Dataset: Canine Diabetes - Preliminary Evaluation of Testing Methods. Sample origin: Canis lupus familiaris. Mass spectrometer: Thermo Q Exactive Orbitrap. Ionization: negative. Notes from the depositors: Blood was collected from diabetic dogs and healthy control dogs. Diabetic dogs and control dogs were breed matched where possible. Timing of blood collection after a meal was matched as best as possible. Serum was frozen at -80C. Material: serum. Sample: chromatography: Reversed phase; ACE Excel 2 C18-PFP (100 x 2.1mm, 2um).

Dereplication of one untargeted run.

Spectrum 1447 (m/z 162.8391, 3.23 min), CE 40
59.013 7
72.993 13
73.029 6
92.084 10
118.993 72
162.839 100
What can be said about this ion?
Unknown.

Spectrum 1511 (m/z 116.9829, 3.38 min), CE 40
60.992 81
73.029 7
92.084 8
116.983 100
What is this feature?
C3HO5-; most likely C3H2O5 as [M-H]-. No structure assigned. Likely class: Carboxylic acids and derivatives.
Chance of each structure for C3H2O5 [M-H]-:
  O=C1OC(=O)C(O)O1 (in silico): 12%
  carboxy 2-oxoacetate, O=CC(=O)OC(=O)O: 11%
  other: 77%
Fragment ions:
  60.992 = CHO3- loss of C2O2
  116.983 = C3HO5- precursor

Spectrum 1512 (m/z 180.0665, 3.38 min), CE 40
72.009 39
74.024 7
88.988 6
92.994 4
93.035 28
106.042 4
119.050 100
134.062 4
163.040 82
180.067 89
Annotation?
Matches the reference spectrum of Tyrosine. Formula C9H11NO3, ion [M-H]-, structure NC(Cc1ccc(O)cc1)C(=O)O. Class: Organic acids and derivatives > Carboxylic acids and derivatives.
Fragment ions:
  72.009 = C2H2NO2-
  74.024 = C2H4NO2- glycinate
  93.035 = C6H5O- loss of C3H5NO2
  119.050 = C8H7O- loss of CH3NO2
  134.062 = C8H8NO- loss of CH2O2
  163.040 = C9H7O3- loss of NH3
  180.067 = C9H10NO3- precursor

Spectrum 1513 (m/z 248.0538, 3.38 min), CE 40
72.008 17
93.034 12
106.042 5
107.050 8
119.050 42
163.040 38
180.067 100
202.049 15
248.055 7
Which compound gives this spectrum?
The ion is C10H11NNaO5-. Likely class: Carboxylic acids and derivatives. Another ion of the same compound would help confirm this.
Fragment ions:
  72.008 = C2H2NO2-
  93.034 = C6H5O-
  107.050 = C7H7O-
  119.050 = C8H7O-
  163.040 = C9H7O3- loss of CH4NNaO2
  180.067 = C9H10NO3- loss of CHNaO2
  202.049 = C9H9NNaO3- loss of CH2O2
  248.055 = C10H11NNaO5- precursor

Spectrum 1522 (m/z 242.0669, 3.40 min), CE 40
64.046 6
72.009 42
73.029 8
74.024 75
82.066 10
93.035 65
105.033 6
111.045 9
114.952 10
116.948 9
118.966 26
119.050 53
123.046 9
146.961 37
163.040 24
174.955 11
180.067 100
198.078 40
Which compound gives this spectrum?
The ion is C10H12NO6-. Likely class: Carboxylic acids and derivatives.
Fragment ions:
  72.009 = C2H2NO2-
  73.029 = C3H5O2-
  74.024 = C2H4NO2-
  82.066 = C5H8N-
  93.035 = C6H5O-
  111.045 = C6H7O2-
  119.050 = C8H7O-
  123.046 = C7H7O2-
  163.040 = C9H7O3- loss of CH5NO3
  180.067 = C9H10NO3- loss of CH2O3
  198.078 = C9H12NO4- loss of CO2

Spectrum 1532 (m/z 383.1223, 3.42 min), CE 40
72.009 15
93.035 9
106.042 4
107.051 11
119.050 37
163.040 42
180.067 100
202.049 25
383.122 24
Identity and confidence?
Tentative: Tyrosine (C9H11NO3, [2M+Na-2H]-), NC(Cc1ccc(O)cc1)C(=O)O, or a close isomer. Class: Organic acids and derivatives / Carboxylic acids and derivatives.
Fragment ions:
  72.009 = C2H2NO2-
  93.035 = C6H5O-
  119.050 = C8H7O-
  163.040 = C9H7O3-
  180.067 = C9H10NO3-
  202.049 = C9H9NNaO3-
  383.122 = C18H20N2NaO6- precursor

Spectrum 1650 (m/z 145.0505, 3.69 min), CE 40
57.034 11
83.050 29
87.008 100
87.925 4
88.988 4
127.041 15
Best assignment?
The ion is C6H9O4-.
Fragment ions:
  57.034 = C3H5O- loss of C3H4O3
  83.050 = C5H7O- loss of CH2O3
  87.008 = C3H3O3- loss of C3H6O
  127.041 = C6H7O3- loss of H2O

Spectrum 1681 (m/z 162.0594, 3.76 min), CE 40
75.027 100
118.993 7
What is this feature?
C6H12NO2S-; most likely C6H13NO2S as [M-H]-. No structure assigned. Likely class: Carboxylic acids and derivatives.
Fragment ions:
  75.027 = C3H7S- loss of C3H5NO2

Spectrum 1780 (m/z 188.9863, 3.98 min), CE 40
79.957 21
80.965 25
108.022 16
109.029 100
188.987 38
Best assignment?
The ion is C6H5O5S-.
Fragment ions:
  80.965 = HO3S-
  108.022 = C6H4O2-•
  109.029 = C6H5O2- loss of SO3
  188.987 = C6H5O5S- precursor

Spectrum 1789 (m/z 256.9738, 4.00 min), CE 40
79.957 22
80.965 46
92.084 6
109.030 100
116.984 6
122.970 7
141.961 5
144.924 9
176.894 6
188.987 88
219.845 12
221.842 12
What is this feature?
The ion is C7H6NaO7S-. Another ion of the same compound would help confirm this.
Fragment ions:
  80.965 = HO3S-
  109.030 = C6H5O2-
  116.984 = C3HO5-
  122.970 = C3NaO4-
  188.987 = C6H5O5S- loss of CHNaO2

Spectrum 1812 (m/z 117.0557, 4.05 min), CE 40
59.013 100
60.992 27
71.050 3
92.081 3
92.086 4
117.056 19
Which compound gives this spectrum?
The ion is C5H9O3-.
Fragment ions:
  59.013 = C2H3O2- loss of C3H6O
  60.992 = CHO3- loss of C4H8
  117.056 = C5H9O3- precursor

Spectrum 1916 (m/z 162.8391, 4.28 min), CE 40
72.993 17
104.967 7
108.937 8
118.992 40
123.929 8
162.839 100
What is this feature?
Unknown.
